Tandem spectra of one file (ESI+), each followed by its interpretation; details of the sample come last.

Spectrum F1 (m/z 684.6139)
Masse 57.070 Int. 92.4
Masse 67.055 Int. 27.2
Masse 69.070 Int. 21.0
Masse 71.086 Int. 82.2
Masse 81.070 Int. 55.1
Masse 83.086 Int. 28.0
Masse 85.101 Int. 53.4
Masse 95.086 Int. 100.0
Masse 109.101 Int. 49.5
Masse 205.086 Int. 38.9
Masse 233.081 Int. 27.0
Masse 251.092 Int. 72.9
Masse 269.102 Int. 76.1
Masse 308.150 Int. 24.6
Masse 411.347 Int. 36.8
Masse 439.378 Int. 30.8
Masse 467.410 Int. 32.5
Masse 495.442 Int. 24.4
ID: Ion formula C41H82NO6+; adduct and structure open. Class: Glycerolipids. Confidence 1.00. Retention 433 s.
Annotated peaks: m/z 495.442 C31H59O4+; m/z 467.410 C29H55O4+; m/z 439.378 C27H51O4+; m/z 411.347 C25H47O4+; m/z 205.086 C12H13O3+; m/z 109.101 C8H13+; m/z 95.086 C7H11+; m/z 85.101 C6H13+; m/z 83.086 C6H11+; m/z 81.070 C6H9+; m/z 71.086 C5H11+; m/z 69.070 C5H9+; m/z 67.055 C5H7+; m/z 57.070 C4H9+

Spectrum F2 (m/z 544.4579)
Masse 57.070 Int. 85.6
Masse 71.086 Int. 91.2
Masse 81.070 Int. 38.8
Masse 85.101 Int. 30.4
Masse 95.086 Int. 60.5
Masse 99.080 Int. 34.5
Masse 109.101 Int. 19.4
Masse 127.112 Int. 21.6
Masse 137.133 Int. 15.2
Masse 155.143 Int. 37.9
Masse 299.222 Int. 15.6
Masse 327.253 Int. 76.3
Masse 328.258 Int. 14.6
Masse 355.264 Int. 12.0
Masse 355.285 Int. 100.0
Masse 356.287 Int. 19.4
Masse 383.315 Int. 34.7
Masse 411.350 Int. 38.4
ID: Ion formula C31H62NO6+; adduct and structure open. Class: Glycerolipids. Confidence 1.00. Retention 494 s.
Annotated peaks: m/z 411.350 C28H45NO+•; m/z 383.315 C23H43O4+; m/z 355.285 C21H39O4+; m/z 327.253 C19H35O4+; m/z 299.222 C17H31O4+; m/z 155.143 C10H19O+; m/z 137.133 C10H17+; m/z 127.112 C8H15O+; m/z 109.101 C8H13+; m/z 99.080 C6H11O+; m/z 95.086 C7H11+; m/z 85.101 C6H13+; m/z 81.070 C6H9+; m/z 71.086 C5H11+; m/z 57.070 C4H9+

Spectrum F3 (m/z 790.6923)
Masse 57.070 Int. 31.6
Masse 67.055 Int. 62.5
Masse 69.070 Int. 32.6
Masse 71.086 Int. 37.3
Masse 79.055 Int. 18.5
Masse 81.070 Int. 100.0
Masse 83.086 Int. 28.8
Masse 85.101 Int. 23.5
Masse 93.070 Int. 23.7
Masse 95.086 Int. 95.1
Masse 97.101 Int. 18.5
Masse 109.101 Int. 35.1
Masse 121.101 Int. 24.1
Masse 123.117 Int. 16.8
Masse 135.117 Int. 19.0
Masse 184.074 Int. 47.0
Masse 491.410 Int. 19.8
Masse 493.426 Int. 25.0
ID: Ion C49H92NO6+; neutral C49H88O6, RDBE 6; structure open. Retention 488 s.
Annotated peaks: m/z 493.426 C31H57O4+; m/z 491.410 C31H55O4+; m/z 184.074 C9H12O4+•; m/z 135.117 C10H15+; m/z 123.117 C9H15+; m/z 121.101 C9H13+; m/z 109.101 C8H13+; m/z 97.101 C7H13+; m/z 95.086 C7H11+; m/z 93.070 C7H9+; m/z 85.101 C6H13+; m/z 83.086 C6H11+; m/z 81.070 C6H9+; m/z 79.055 C6H7+; m/z 71.086 C5H11+; m/z 69.070 C5H9+; m/z 67.055 C5H7+; m/z 57.070 C4H9+

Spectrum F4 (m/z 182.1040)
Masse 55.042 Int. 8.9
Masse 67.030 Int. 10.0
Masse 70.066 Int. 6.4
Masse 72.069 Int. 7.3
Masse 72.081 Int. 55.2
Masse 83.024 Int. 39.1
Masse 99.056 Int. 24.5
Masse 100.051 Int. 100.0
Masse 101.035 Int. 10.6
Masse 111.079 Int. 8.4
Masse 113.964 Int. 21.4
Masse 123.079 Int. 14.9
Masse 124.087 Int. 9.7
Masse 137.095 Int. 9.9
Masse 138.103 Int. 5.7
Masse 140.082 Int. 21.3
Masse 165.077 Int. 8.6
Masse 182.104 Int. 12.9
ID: Likely formula C7H11N5O ([M+H]+, ion C7H12N5O+). Confidence 0.81. Retention 456 s.
Annotated peaks: m/z 182.104 C7H12N5O+ precursor; m/z 165.077 C7H9N4O+ (NH3 lost); m/z 140.082 C6H10N3O+ (CH2N2 lost); m/z 124.087 C6H10N3+ (CH2N2O lost); m/z 123.079 C6H9N3+•; m/z 100.051 C3H6N3O+ (C4H6N2 lost); m/z 99.056 C4H7N2O+ (C3H5N3 lost); m/z 83.024 C3H3N2O+ (C4H9N3 lost); m/z 72.081 C4H10N+; m/z 70.066 C4H8N+; m/z 67.030 C3H3N2+

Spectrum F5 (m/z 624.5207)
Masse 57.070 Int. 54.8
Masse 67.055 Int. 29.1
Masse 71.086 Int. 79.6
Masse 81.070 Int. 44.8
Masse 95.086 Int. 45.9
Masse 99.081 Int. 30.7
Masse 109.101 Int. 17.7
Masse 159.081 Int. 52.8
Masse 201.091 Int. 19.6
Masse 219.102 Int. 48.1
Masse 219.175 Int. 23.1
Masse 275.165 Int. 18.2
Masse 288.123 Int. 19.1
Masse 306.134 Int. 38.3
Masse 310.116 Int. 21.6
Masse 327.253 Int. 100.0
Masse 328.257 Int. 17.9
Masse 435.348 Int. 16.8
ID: Best ion formula, uncertain: C37H70NO6+. Confidence 0.66. Retention 417 s.
Annotated peaks: m/z 435.348 C27H47O4+; m/z 327.253 C19H35O4+; m/z 275.165 C17H23O3+; m/z 219.175 C15H23O+; m/z 219.102 C13H15O3+; m/z 201.091 C13H13O2+; m/z 159.081 C11H11O+; m/z 109.101 C8H13+; m/z 99.081 C6H11O+; m/z 95.086 C7H11+; m/z 81.070 C6H9+; m/z 71.086 C5H11+; m/z 67.055 C5H7+; m/z 57.070 C4H9+

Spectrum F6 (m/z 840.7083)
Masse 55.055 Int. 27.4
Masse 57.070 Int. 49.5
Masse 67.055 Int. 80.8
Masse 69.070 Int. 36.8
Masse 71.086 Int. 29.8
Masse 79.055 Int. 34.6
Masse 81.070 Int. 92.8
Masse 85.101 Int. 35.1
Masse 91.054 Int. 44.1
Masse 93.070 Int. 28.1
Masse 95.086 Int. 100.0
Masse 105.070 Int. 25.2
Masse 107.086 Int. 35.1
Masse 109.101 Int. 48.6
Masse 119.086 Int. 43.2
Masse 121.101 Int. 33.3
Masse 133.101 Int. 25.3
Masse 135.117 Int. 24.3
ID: Ion formula C53H94NO6+; adduct and structure open. Class: Glycerolipids. Confidence 0.98. Retention 440 s.
Annotated peaks: m/z 135.117 C10H15+; m/z 133.101 C10H13+; m/z 121.101 C9H13+; m/z 119.086 C9H11+; m/z 109.101 C8H13+; m/z 107.086 C8H11+; m/z 105.070 C8H9+; m/z 95.086 C7H11+; m/z 93.070 C7H9+; m/z 91.054 C7H7+; m/z 85.101 C6H13+; m/z 81.070 C6H9+; m/z 79.055 C6H7+; m/z 71.086 C5H11+; m/z 69.070 C5H9+; m/z 67.055 C5H7+; m/z 57.070 C4H9+; m/z 55.055 C4H7+

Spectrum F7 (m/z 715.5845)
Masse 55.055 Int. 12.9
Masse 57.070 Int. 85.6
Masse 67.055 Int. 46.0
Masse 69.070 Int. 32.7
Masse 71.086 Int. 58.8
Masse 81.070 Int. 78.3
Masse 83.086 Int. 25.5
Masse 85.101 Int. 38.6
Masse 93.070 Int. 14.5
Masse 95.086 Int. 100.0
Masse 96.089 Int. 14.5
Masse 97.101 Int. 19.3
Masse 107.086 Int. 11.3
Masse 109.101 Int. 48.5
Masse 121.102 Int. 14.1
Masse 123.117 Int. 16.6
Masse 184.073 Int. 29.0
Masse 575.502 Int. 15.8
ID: Likely formula C43H80O6 ([M+Na]+, ion C43H80NaO6+). Class: Glycerolipids. Confidence 0.96. Retention 492 s.
Annotated peaks: m/z 575.502 C35H68NaO4+; m/z 184.073 C9H12O4+•; m/z 123.117 C9H15+; m/z 121.102 C9H13+; m/z 109.101 C8H13+; m/z 107.086 C8H11+; m/z 97.101 C7H13+; m/z 95.086 C7H11+; m/z 93.070 C7H9+; m/z 85.101 C6H13+; m/z 83.086 C6H11+; m/z 81.070 C6H9+; m/z 71.086 C5H11+; m/z 69.070 C5H9+; m/z 67.055 C5H7+; m/z 57.070 C4H9+; m/z 55.055 C4H7+

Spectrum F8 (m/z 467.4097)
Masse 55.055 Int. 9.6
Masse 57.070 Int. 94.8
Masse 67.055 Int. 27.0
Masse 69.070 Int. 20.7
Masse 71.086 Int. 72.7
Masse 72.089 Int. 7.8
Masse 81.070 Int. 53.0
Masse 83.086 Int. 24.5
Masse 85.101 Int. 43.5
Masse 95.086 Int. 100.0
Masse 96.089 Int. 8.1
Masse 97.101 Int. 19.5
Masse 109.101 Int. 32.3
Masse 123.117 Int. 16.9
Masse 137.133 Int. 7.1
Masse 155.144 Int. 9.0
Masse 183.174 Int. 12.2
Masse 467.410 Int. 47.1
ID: Ion formula C29H55O4+; adduct and structure open. Class: Glycerolipids. Confidence 1.00. Retention 459 s.
Annotated peaks: m/z 467.410 C29H55O4+ precursor; m/z 183.174 C12H23O+; m/z 155.144 C10H19O+; m/z 137.133 C10H17+; m/z 123.117 C9H15+; m/z 109.101 C8H13+; m/z 97.101 C7H13+; m/z 95.086 C7H11+; m/z 85.101 C6H13+; m/z 83.086 C6H11+; m/z 81.070 C6H9+; m/z 71.086 C5H11+; m/z 69.070 C5H9+; m/z 67.055 C5H7+; m/z 57.070 C4H9+; m/z 55.055 C4H7+

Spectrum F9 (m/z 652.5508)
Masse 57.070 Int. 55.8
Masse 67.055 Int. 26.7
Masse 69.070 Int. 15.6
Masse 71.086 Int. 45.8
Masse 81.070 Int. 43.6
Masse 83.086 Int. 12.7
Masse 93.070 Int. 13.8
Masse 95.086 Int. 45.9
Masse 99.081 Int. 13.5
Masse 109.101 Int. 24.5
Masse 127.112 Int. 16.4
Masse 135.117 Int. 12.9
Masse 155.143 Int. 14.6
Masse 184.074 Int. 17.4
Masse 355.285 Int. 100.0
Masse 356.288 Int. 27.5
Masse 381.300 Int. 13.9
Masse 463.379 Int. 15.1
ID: Likely formula C39H70O6 ([M+NH4]+, ion C39H74NO6+). Class: Glycerolipids. Confidence 0.94. Retention 488 s.
Annotated peaks: m/z 463.379 C29H51O4+; m/z 381.300 C23H41O4+; m/z 355.285 C21H39O4+; m/z 184.074 C9H12O4+•; m/z 155.143 C10H19O+; m/z 135.117 C10H15+; m/z 127.112 C8H15O+; m/z 109.101 C8H13+; m/z 99.081 C6H11O+; m/z 95.086 C7H11+; m/z 93.070 C7H9+; m/z 83.086 C6H11+; m/z 81.070 C6H9+; m/z 71.086 C5H11+; m/z 69.070 C5H9+; m/z 67.055 C5H7+; m/z 57.070 C4H9+

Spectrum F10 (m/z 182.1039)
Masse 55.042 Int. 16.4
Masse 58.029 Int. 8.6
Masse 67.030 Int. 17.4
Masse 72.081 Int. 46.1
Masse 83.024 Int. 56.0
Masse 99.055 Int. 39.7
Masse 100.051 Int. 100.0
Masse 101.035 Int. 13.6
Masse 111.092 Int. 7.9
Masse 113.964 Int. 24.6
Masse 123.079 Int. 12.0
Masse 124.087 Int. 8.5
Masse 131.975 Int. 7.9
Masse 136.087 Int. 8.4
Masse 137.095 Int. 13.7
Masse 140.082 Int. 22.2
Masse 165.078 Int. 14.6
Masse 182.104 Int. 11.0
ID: Likely formula C7H11N5O ([M+H]+, ion C7H12N5O+). Confidence 0.81. Retention 483 s.
Annotated peaks: m/z 182.104 C7H12N5O+ precursor; m/z 165.078 C7H9N4O+ (NH3 lost); m/z 140.082 C6H10N3O+ (CH2N2 lost); m/z 124.087 C6H10N3+ (CH2N2O lost); m/z 123.079 C6H9N3+•; m/z 111.092 C6H11N2+ (CHN3O lost); m/z 100.051 C3H6N3O+ (C4H6N2 lost); m/z 99.055 C4H7N2O+ (C3H5N3 lost); m/z 83.024 C3H3N2O+ (C4H9N3 lost); m/z 72.081 C4H10N+; m/z 67.030 C3H3N2+; m/z 58.029 C2H4NO+

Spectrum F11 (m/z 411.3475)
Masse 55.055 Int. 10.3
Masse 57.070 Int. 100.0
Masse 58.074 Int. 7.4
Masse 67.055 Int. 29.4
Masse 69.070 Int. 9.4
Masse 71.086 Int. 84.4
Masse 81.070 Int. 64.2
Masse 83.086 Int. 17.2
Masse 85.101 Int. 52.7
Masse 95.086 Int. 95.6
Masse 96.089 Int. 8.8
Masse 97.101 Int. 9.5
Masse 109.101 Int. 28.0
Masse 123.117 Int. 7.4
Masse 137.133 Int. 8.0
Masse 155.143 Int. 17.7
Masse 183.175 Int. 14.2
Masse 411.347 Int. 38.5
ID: Ion formula C25H47O4+; adduct and structure open. Class: Glycerolipids. Possibly formed in the source. Confidence 1.00. Retention 477 s.
Annotated peaks: m/z 411.347 C25H47O4+ precursor; m/z 183.175 C12H23O+; m/z 155.143 C10H19O+; m/z 137.133 C10H17+; m/z 123.117 C9H15+; m/z 109.101 C8H13+; m/z 97.101 C7H13+; m/z 95.086 C7H11+; m/z 85.101 C6H13+; m/z 83.086 C6H11+; m/z 81.070 C6H9+; m/z 71.086 C5H11+; m/z 69.070 C5H9+; m/z 67.055 C5H7+; m/z 57.070 C4H9+; m/z 55.055 C4H7+

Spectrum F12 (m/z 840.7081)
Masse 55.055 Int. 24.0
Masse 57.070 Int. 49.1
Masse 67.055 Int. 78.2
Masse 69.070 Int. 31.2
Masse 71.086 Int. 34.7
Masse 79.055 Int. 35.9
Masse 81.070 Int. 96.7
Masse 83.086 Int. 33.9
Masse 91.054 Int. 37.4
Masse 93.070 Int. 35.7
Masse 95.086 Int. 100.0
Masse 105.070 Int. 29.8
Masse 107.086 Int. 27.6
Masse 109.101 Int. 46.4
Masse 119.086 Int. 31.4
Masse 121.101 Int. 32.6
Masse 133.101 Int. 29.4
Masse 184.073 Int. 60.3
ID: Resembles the [M+NH4]+ spectrum of TG 53:6 (m/z 882.7545); the precursor differs by -C3H6. Likely C53H90O6, observed as [M+NH4]+. The scaffold is a hypothesis. Retention 414 s.
Annotated peaks: m/z 184.073 C9H12O4+•; m/z 133.101 C10H13+; m/z 121.101 C9H13+; m/z 119.086 C9H11+; m/z 109.101 C8H13+; m/z 107.086 C8H11+; m/z 105.070 C8H9+; m/z 95.086 C7H11+; m/z 93.070 C7H9+; m/z 91.054 C7H7+; m/z 81.070 C6H9+; m/z 79.055 C6H7+; m/z 69.070 C5H9+; m/z 67.055 C5H7+; m/z 55.055 C4H7+

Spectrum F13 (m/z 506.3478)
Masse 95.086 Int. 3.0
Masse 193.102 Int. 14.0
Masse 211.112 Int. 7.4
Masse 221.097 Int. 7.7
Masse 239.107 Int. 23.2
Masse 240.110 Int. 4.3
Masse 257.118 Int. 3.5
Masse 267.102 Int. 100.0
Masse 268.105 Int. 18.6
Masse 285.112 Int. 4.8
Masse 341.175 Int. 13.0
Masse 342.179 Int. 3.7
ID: Unknown. Retention 419 s.

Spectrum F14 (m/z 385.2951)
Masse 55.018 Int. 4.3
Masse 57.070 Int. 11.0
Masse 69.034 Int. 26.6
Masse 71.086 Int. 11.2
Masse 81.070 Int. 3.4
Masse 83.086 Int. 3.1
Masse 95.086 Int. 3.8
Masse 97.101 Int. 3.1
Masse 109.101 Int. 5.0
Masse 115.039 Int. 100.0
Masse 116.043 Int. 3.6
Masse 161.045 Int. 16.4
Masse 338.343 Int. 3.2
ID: Likely formula C22H40O5 ([M+H]+, ion C22H41O5+). Class: Fatty Acyls. Confidence 0.93. Retention 417 s.
Annotated peaks: m/z 161.045 C6H9O5+; m/z 115.039 C5H7O3+; m/z 109.101 C8H13+; m/z 71.086 C5H11+; m/z 69.034 C4H5O+; m/z 57.070 C4H9+; m/z 55.018 C3H3O+

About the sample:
Organism or sample type: Mus musculus
Instrument: Q Exactive
Sample: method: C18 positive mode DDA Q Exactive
Title: Maternal Infant Mouse Antibiotics
Accession: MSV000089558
